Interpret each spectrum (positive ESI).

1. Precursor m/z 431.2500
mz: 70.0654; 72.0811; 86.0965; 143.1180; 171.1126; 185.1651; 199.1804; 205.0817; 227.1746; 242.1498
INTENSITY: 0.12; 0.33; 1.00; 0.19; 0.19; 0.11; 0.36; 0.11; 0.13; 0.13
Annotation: C19H35N4O7+; most likely C19H34N4O7 as [M+H]+. No structure assigned. Elutes at 139 s.
Peak formulas, by exact mass: 70.0654 C4H8N+; 72.0811 C4H10N+; 86.0965 C5H12N+; 143.1180 C7H15N2O+; 171.1126 C8H15N2O2+; 185.1651 C10H21N2O+; 199.1804 C11H23N2O+; 205.0817 C7H13N2O5+; 227.1746 C12H23N2O2+; 242.1498 C11H20N3O3+

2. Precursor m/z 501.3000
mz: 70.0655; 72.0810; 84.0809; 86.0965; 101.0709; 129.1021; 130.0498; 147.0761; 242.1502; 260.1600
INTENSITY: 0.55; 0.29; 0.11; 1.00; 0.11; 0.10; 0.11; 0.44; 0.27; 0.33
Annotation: C22H41N6O7+; most likely C22H40N6O7 as [M+H]+. No structure assigned. Likely class: Polypeptides. Elutes at 139 s.
Peak formulas, by exact mass: 70.0655 C4H8N+; 72.0810 C4H10N+; 84.0809 C5H10N+; 86.0965 C5H12N+; 101.0709 C4H9N2O+; 129.1021 C6H13N2O+; 130.0498 C5H8NO3+; 147.0761 C5H11N2O3+; 242.1502 C11H20N3O3+; 260.1600 C11H22N3O4+

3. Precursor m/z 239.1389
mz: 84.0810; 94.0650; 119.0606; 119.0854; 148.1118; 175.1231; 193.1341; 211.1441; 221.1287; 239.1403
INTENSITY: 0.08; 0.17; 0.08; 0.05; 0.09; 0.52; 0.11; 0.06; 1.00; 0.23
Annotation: C12H19N2O3+; most likely C12H18N2O3 as [M+H]+. No structure assigned. Elutes at 138 s.
Peak formulas, by exact mass: 84.0810 C5H10N+; 94.0650 C6H8N+; 119.0606 C7H7N2+; 119.0854 C9H11+; 148.1118 C10H14N+ (loss of C2H5NO3); 175.1231 C11H15N2+ (loss of CH2O2 + H2O); 193.1341 C11H17N2O+ (loss of CH2O2); 211.1441 C11H19N2O2+ (loss of CO); 221.1287 C12H17N2O2+ (loss of H2O); 239.1403 C12H19N2O3+ (precursor)

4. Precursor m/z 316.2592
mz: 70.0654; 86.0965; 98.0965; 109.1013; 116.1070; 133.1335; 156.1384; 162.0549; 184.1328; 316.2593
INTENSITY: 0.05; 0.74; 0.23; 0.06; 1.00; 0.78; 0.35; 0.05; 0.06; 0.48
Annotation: C16H34N3O3+ fits the precursor and fragments; [M+H]+ of C16H33N3O3. Structure not assigned. Elutes at 139 s.
Peak formulas, by exact mass: 70.0654 C4H8N+; 86.0965 C5H12N+; 98.0965 C6H12N+; 109.1013 C8H13+; 116.1070 C6H14NO+; 133.1335 C6H17N2O+; 156.1384 C9H18NO+; 184.1328 C10H18NO2+; 316.2593 C16H34N3O3+ (precursor)

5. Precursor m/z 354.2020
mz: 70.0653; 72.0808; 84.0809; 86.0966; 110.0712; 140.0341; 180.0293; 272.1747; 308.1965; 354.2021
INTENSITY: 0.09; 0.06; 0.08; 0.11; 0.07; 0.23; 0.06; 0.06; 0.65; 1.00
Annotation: C17H28N3O5+ fits the precursor and fragments; [M+H]+ of C17H27N3O5. Structure not assigned. Elutes at 138 s.
Peak formulas, by exact mass: 70.0653 C4H8N+; 72.0808 C4H10N+; 84.0809 C5H10N+; 86.0966 C5H12N+; 110.0712 C5H8N3+; 140.0341 C6H6NO3+; 180.0293 C8H6NO4+; 272.1747 C16H22N3O+ (loss of CH6O4); 308.1965 C16H26N3O3+ (loss of CH2O2); 354.2021 C17H28N3O5+ (precursor)

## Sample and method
Source: Homo sapiens
Acquired on: Q Exactive
Preparation in this study: Fecal samples resuspended in 5 or 50 percent ACN or MeOH; Q Exactive LC-MS/MS.
Study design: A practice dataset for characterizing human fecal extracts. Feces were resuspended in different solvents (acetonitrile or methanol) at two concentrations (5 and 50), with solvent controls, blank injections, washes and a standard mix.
This injection: material: feces; extract: 50% methanol
Study: Fecal characterization test dataset
Accession: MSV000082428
